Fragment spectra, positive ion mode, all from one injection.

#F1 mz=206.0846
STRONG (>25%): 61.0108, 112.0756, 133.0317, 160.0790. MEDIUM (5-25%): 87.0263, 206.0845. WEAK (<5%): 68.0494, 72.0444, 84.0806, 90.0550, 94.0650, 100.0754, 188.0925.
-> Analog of Methionine (CSCCC(N)C(=O)O); mass difference +56.0262, +C3H4O. That gives C8H15NO3S ([M+H]+). Eluted at 1.1 min.
Peak formulas, by exact mass: 61.0108: C2H5S+ | 87.0263: C4H7S+ | 100.0754: C5H10NO+ | 112.0756: C6H10NO+ loss of C2H6O2S | 133.0317: C5H9O2S+ loss of C3H7NO | 160.0790: C7H14NOS+ loss of CH2O2 | 206.0845: C8H16NO3S+ (precursor)

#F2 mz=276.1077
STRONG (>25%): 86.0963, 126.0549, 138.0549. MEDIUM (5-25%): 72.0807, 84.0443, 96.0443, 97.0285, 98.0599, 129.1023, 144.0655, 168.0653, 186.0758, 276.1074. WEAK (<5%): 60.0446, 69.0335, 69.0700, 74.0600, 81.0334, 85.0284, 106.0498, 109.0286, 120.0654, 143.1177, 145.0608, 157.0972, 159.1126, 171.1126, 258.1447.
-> The ion is C11H18NO7+. Eluted at 1.1 min.
Peak formulas, by exact mass: 72.0807: C4H10N+ | 84.0443: C4H6NO+ | 85.0284: C4H5O2+ | 86.0963: C5H12N+ | 96.0443: C5H6NO+ | 97.0285: C5H5O2+ | 98.0599: C5H8NO+ | 109.0286: C6H5O2+ | 126.0549: C6H8NO2+ | 138.0549: C7H8NO2+ | 144.0655: C6H10NO3+ | 168.0653: C8H10NO3+ | 186.0758: C8H12NO4+ loss of C3H6O3 | 276.1074: C11H18NO7+ (precursor)

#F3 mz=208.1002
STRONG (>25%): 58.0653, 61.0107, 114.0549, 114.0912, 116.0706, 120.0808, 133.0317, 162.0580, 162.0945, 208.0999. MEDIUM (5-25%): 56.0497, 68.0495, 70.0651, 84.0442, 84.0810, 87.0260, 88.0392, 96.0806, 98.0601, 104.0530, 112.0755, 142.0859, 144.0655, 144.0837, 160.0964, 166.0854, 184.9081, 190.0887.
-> Likely formula C8H17NO3S ([M+H]+, ion C8H18NO3S+). Eluted at 1.1 min.
Chance of each structure for C8H17NO3S [M+H]+: 2-(3-hydroxypropylamino)-4-methylsulfanylbutanoic acid, CSCCC(NCCCO)C(=O)O: 11% | 2-(2-hydroxypropylamino)-4-methylsulfanylbutanoic acid, CSCCC(NCC(C)O)C(=O)O: 10% | CSCCC(NC(C)CO)C(=O)O: 4% | something else: 75%
Peak formulas, by exact mass: 56.0497: C3H6N+ | 58.0653: C3H8N+ | 61.0107: C2H5S+ | 68.0495: C4H6N+ | 70.0651: C4H8N+ | 84.0442: C4H6NO+ | 84.0810: C5H10N+ | 87.0260: C4H7S+ | 88.0392: C3H6NO2+ | 96.0806: C6H10N+ | 98.0601: C5H8NO+ | 104.0530: C4H10NS+ | 112.0755: C6H10NO+ loss of C2H8O2S | 114.0549: C5H8NO2+ loss of C3H10OS | 114.0912: C6H12NO+ loss of C2H6O2S | 116.0706: C5H10NO2+ loss of C3H8OS | 120.0808: C8H10N+ loss of H8O3S | 133.0317: C5H9O2S+ loss of C3H9NO | 142.0859: C7H12NO2+ loss of CH6OS | 144.0655: C6H10NO3+ loss of C2H8S | 144.0837: C7H14NS+ loss of CH2O2 + H2O | 160.0964: C7H14NO3+ loss of CH4S | 162.0580: C6H12NO2S+ loss of C2H6O | 162.0945: C7H16NOS+ loss of CH2O2 | 190.0887: C8H16NO2S+ loss of H2O | 208.0999: C8H18NO3S+ (precursor)

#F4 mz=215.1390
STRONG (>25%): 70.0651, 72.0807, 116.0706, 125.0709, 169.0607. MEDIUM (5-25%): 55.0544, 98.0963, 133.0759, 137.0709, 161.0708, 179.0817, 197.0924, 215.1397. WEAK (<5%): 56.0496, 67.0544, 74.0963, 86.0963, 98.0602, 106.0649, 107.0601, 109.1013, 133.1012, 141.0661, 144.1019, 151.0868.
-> C10H18N2O3, [M+H]+: Valylproline or an isomer (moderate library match). CC(C)C(N)C(=O)N1CCCC1C(=O)O. Eluted at 1.3 min.
Peak formulas, by exact mass: 55.0544: C4H7+ | 70.0651: C4H8N+ | 72.0807: C4H10N+ | 86.0963: C5H12N+ | 116.0706: C5H10NO2+ loss of C5H9NO | 125.0709: C6H9N2O+ loss of C4H10O2 | 215.1397: C10H19N2O3+ (precursor)

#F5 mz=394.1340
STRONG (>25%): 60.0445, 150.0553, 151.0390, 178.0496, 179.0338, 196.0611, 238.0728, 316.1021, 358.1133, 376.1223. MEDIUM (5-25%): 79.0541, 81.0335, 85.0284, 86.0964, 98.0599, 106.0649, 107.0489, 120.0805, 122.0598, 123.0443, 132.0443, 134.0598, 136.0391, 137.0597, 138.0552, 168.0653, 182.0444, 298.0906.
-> The ion is C15H24NO11+. Eluted at 1.4 min.
Peak formulas, by exact mass: 60.0445: C2H6NO+ | 79.0541: C6H7+ | 81.0335: C5H5O+ | 85.0284: C4H5O2+ | 86.0964: C5H12N+ | 98.0599: C5H8NO+ | 106.0649: C7H8N+ | 107.0489: C7H7O+ | 120.0805: C8H10N+ | 122.0598: C7H8NO+ | 123.0443: C7H7O2+ | 132.0443: C8H6NO+ | 134.0598: C8H8NO+ | 136.0391: C7H6NO2+ | 137.0597: C8H9O2+ | 138.0552: C7H8NO2+ | 150.0553: C8H8NO2+ | 151.0390: C8H7O3+ | 168.0653: C8H10NO3+ | 178.0496: C9H8NO3+ | 179.0338: C9H7O4+ | 182.0444: C8H8NO4+ | 196.0611: C9H10NO4+ | 316.1021: C13H18NO8+ loss of C2H6O3 | 358.1133: C15H20NO9+ loss of 2 H2O | 376.1223: C15H22NO10+ loss of H2O

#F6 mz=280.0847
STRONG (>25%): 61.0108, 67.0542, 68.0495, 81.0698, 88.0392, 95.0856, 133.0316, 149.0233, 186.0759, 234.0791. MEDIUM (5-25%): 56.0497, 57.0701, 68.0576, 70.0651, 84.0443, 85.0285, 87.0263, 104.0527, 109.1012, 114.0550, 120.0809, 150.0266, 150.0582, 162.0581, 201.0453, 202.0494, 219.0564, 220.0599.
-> Likely formula C10H17NO6S ([M+H]+, ion C10H18NO6S+). Likely class: Carboxylic acids and derivatives. Eluted at 1.4 min.
Peak formulas, by exact mass: 56.0497: C3H6N+ | 57.0701: C4H9+ | 61.0108: C2H5S+ | 67.0542: C5H7+ | 68.0495: C4H6N+ | 70.0651: C4H8N+ | 81.0698: C6H9+ | 84.0443: C4H6NO+ | 85.0285: C4H5O2+ | 87.0263: C4H7S+ | 88.0392: C3H6NO2+ | 95.0856: C7H11+ | 104.0527: C4H10NS+ | 109.1012: C8H13+ | 114.0550: C5H8NO2+ | 120.0809: C8H10N+ | 133.0316: C5H9O2S+ | 149.0233: C8H5O3+ | 150.0582: C5H12NO2S+ | 162.0581: C6H12NO2S+ | 186.0759: C8H12NO4+ loss of C2H6O2S | 201.0453: C8H11NO3S+• | 234.0791: C9H16NO4S+ loss of CH2O2

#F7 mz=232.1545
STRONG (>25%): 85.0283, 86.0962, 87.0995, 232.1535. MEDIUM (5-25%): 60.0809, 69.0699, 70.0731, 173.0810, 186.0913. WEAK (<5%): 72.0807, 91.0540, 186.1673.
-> Level 3: CAR 4:0 | C11H21NO4 | [M+H]+. Eluted at 2.7 min.
Peak formulas, by exact mass: 60.0809: C3H10N+ | 69.0699: C5H9+ | 72.0807: C4H10N+ | 85.0283: C4H5O2+ | 86.0962: C5H12N+ | 173.0810: C8H13O4+ loss of C3H9N | 232.1535: C11H22NO4+ (precursor)

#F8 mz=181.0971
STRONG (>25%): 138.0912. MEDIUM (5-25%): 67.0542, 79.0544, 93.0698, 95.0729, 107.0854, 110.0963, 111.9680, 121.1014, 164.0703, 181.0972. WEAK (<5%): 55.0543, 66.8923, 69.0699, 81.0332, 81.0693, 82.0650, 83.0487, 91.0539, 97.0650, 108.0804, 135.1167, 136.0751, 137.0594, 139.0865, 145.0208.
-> The ion is C9H13N2O2+. Eluted at 2.8 min.
Peak formulas, by exact mass: 67.0542: C5H7+ | 79.0544: C6H7+ | 83.0487: C5H7O+ loss of C4H6N2O | 93.0698: C7H9+ loss of C2H4N2O2 | 97.0650: C6H9O+ loss of C3H4N2O | 107.0854: C8H11+ loss of CH2N2O2 | 110.0963: C7H12N+ loss of C2HNO2 | 138.0912: C8H12NO+ loss of HNCO | 164.0703: C9H10NO2+ loss of NH3 | 181.0972: C9H13N2O2+ (precursor)

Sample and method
Source: Mus musculus
Instrument: Q Exactive
Dataset: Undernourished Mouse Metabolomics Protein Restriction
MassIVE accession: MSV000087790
